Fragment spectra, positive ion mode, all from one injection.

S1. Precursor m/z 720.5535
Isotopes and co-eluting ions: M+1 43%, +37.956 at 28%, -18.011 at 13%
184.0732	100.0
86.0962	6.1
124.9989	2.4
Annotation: Ion formula C39H79NO8P+; adduct and structure open. Likely class: Glycerophospholipids. (p = 1.00). Retention time: 1155 s. Energy setting: 30.
Peak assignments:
- 184.0732 C5H15NO4P+
- 86.0962 C5H12N+

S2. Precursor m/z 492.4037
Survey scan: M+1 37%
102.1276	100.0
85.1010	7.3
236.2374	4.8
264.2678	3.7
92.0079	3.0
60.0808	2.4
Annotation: Ion formula probably C30H54NO4+. (p = 0.81). Retention time: 1155 s. Energy setting: 30.
Peak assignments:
- 236.2374 C16H30N+
- 85.1010 C6H13+

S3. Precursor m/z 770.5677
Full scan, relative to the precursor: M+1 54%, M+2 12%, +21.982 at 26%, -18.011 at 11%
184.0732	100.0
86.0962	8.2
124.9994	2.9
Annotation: Ion formula C43H81NO8P+; adduct and structure open. (p = 1.00). Retention time: 1156 s. Energy setting: 30.
Peak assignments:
- 184.0732 C5H15NO4P+
- 86.0962 C5H12N+

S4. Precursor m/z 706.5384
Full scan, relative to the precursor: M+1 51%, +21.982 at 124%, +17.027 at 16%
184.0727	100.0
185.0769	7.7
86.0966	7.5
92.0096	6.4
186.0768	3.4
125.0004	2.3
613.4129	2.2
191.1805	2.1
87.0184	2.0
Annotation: Lipid: PC 30:0 (C38H76NO8P, [M+H]+). Sum composition; the individual chains are not resolved. Retention time: 1157 s. Energy setting: 30.
Peak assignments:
- 184.0727 C5H15NO4P+
- 86.0966 C5H12N+

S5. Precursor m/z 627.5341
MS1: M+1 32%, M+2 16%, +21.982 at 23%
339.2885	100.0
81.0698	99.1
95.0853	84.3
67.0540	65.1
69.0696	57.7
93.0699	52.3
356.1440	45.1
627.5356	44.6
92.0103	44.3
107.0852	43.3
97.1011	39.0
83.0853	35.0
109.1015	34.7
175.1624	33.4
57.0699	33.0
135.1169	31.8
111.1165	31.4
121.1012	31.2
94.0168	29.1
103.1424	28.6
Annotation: Ion formula probably C41H71O4+. (p = 0.61). Retention time: 1158 s. Energy setting: 30.
Peak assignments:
- 627.5356 C41H71O4+ precursor
- 339.2885 C21H39O3+
- 135.1169 C10H15+
- 121.1012 C9H13+
- 111.1165 C8H15+
- 109.1015 C8H13+
- 107.0852 C8H11+
- 97.1011 C7H13+
- 95.0853 C7H11+
- 93.0699 C7H9+
- 83.0853 C6H11+
- 81.0698 C6H9+
- 69.0696 C5H9+
- 67.0540 C5H7+
- 57.0699 C4H9+

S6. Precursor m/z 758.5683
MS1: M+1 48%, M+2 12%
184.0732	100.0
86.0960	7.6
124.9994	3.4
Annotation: [M+H]+ of PC 34:2, C42H80NO8P. (p = 0.97). Retention time: 1159 s. Energy setting: 30.
Peak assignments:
- 184.0732 C5H15NO4P+
- 86.0960 C5H12N+

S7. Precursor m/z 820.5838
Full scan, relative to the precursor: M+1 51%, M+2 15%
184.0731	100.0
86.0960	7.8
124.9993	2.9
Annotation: Ion C47H83NO8P+, likely [M+H]+ of C47H82NO8P; structure open. Likely class: Glycerophospholipids. (p = 0.97). Retention time: 1160 s. Energy setting: 30.
Peak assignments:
- 184.0731 C5H15NO4P+
- 86.0960 C5H12N+

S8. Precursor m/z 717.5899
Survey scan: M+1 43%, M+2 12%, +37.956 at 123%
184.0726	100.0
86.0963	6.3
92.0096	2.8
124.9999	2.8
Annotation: SM 35:1;O2, C40H81N2O6P, [M+H]+; sphingomyelin by its class-specific fragments. Retention time: 1161 s. Energy setting: 30.
Peak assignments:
- 184.0726 C5H15NO4P+
- 86.0963 C5H12N+

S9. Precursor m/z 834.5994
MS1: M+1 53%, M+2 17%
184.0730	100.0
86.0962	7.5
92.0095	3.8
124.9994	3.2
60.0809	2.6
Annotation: Lipid: PC 40:6 (C48H84NO8P, [M+H]+). Retention time: 1161 s. Energy setting: 30.
Peak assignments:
- 184.0730 C5H15NO4P+
- 86.0962 C5H12N+

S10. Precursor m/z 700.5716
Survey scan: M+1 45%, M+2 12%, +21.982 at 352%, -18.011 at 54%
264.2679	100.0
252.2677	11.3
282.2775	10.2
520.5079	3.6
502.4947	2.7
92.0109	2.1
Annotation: [M+H]+ of HexCer 18:1;O2/16:0, C40H77NO8 (rule-based lipid annotation). Retention time: 1161 s. Energy setting: 30.
Peak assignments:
- 282.2775 C18H36NO+
- 264.2679 C18H34N+
- 252.2677 C17H34N+

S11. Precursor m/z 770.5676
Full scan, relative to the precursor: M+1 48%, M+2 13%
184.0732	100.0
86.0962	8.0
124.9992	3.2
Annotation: Ion C43H81NO8P+, likely [M+H]+ of C43H80NO8P; structure open. (p = 0.98). Retention time: 1163 s. Energy setting: 30.
Peak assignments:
- 184.0732 C5H15NO4P+
- 86.0962 C5H12N+

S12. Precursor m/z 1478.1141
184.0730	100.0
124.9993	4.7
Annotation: No confident match or formula. Retention time: 1163 s. Energy setting: 30.

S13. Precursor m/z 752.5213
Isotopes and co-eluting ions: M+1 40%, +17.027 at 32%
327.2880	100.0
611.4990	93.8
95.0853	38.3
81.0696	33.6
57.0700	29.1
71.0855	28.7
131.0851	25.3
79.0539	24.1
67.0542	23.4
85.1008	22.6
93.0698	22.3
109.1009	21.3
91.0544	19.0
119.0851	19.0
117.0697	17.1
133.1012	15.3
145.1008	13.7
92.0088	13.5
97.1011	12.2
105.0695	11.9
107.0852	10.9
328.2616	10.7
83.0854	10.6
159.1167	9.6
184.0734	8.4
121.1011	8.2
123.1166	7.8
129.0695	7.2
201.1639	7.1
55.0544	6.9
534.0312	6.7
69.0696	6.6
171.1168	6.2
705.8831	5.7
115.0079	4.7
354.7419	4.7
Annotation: Ion formula probably C42H75NO8P+. Likely class: Glycerophospholipids. (p = 0.89). Retention time: 1164 s. Energy setting: 30.
Peak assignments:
- 328.2616 C22H34NO+
- 327.2880 C20H39O3+
- 201.1639 C15H21+
- 184.0734 C5H15NO4P+
- 171.1168 C13H15+
- 159.1167 C12H15+
- 145.1008 C11H13+
- 133.1012 C10H13+
- 131.0851 C10H11+
- 129.0695 C10H9+
- 123.1166 C9H15+
- 121.1011 C9H13+
- 119.0851 C9H11+
- 117.0697 C9H9+
- 109.1009 C8H13+
- 107.0852 C8H11+
- 105.0695 C8H9+
- 97.1011 C7H13+
- 95.0853 C7H11+
- 93.0698 C7H9+
- 91.0544 C7H7+
- 85.1008 C6H13+
- 83.0854 C6H11+
- 81.0696 C6H9+
- 79.0539 C6H7+
- 71.0855 C5H11+
- 69.0696 C5H9+
- 67.0542 C5H7+
- 57.0700 C4H9+
- 55.0544 C4H7+

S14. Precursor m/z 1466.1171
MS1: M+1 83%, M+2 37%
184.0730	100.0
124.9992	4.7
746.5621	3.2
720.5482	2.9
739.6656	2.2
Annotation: Unassigned. Retention time: 1164 s. Energy setting: 30.

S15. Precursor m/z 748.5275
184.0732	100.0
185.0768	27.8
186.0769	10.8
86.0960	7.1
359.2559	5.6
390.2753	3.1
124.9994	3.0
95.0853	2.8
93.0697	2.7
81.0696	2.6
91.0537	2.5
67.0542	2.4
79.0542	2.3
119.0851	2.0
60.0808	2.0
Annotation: Ion formula C43H75NO7P+; adduct and structure open. (p = 0.96). Retention time: 1165 s. Energy setting: 30.
Peak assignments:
- 359.2559 C23H35O3+
- 184.0732 C5H15NO4P+
- 86.0960 C5H12N+

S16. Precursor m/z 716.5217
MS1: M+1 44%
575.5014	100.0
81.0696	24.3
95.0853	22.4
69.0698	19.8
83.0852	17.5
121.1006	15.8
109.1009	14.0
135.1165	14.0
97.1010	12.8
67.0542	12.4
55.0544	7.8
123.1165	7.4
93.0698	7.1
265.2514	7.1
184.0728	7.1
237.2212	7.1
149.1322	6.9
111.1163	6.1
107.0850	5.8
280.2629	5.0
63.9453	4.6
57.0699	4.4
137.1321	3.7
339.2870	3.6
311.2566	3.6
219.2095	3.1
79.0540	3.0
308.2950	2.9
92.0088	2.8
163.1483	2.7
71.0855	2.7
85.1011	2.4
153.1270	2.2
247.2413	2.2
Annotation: Ion formula C39H75NO8P+; adduct and structure open. (p = 1.00). Retention time: 1165 s. Energy setting: 30.
Peak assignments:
- 575.5014 C37H67O4+
- 280.2629 C18H34NO+
- 265.2514 C18H33O+
- 237.2212 C16H29O+
- 184.0728 C5H15NO4P+
- 149.1322 C11H17+
- 135.1165 C10H15+
- 123.1165 C9H15+
- 121.1006 C9H13+
- 111.1163 C8H15+
- 109.1009 C8H13+
- 107.0850 C8H11+
- 97.1010 C7H13+
- 95.0853 C7H11+
- 93.0698 C7H9+
- 83.0852 C6H11+
- 81.0696 C6H9+
- 69.0698 C5H9+
- 67.0542 C5H7+
- 57.0699 C4H9+
- 55.0544 C4H7+

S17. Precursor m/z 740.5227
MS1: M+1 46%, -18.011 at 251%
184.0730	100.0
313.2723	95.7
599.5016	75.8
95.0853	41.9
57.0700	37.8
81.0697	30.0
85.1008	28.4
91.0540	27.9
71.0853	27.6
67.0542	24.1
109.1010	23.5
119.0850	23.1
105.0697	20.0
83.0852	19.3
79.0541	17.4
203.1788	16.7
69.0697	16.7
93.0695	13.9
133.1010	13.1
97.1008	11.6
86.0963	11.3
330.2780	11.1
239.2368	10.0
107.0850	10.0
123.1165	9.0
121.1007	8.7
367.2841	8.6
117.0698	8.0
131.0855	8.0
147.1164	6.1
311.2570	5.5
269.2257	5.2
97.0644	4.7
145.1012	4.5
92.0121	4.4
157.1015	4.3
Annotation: Ion formula C41H75NO8P+; adduct and structure open. Likely class: Glycerophospholipids. (p = 1.00). Retention time: 1165 s. Energy setting: 30.
Peak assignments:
- 599.5016 C39H67O4+
- 367.2841 C22H39O4+
- 330.2780 C22H36NO+
- 313.2723 C19H37O3+
- 311.2570 C19H35O3+
- 269.2257 C20H29+
- 239.2368 C16H31O+
- 203.1788 C15H23+
- 184.0730 C5H15NO4P+
- 157.1015 C12H13+
- 147.1164 C11H15+
- 145.1012 C11H13+
- 133.1010 C10H13+
- 131.0855 C10H11+
- 123.1165 C9H15+
- 121.1007 C9H13+
- 119.0850 C9H11+
- 117.0698 C9H9+
- 109.1010 C8H13+
- 107.0850 C8H11+
- 105.0697 C8H9+
- 97.1008 C7H13+
- 97.0644 C6H9O+
- 95.0853 C7H11+
- 93.0695 C7H9+
- 91.0540 C7H7+
- 86.0963 C5H12N+
- 85.1008 C6H13+
- 83.0852 C6H11+
- 81.0697 C6H9+
- 79.0541 C6H7+
- 71.0853 C5H11+
- 69.0697 C5H9+
- 67.0542 C5H7+
- 57.0700 C4H9+

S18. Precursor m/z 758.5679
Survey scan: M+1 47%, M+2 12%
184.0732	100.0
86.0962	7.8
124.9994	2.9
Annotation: [M+H]+ of PC 34:2, C42H80NO8P (rule-based lipid annotation). Sum composition; the individual chains are not resolved. Retention time: 1166 s. Energy setting: 30.
Peak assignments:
- 184.0732 C5H15NO4P+
- 86.0962 C5H12N+

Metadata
Sample origin: Mus musculus
Mass spectrometer: Thermo Q Exactive Orbitrap
Time: 96 h
Treatment: branched-chain fatty acid mix (iso-FA 16:0, iso-FA 17:0, anteiso-FA 17:0)
Dose: 100 uM
Genotype: wild type
Material: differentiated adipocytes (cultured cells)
Strain: 3T3-L1
Project: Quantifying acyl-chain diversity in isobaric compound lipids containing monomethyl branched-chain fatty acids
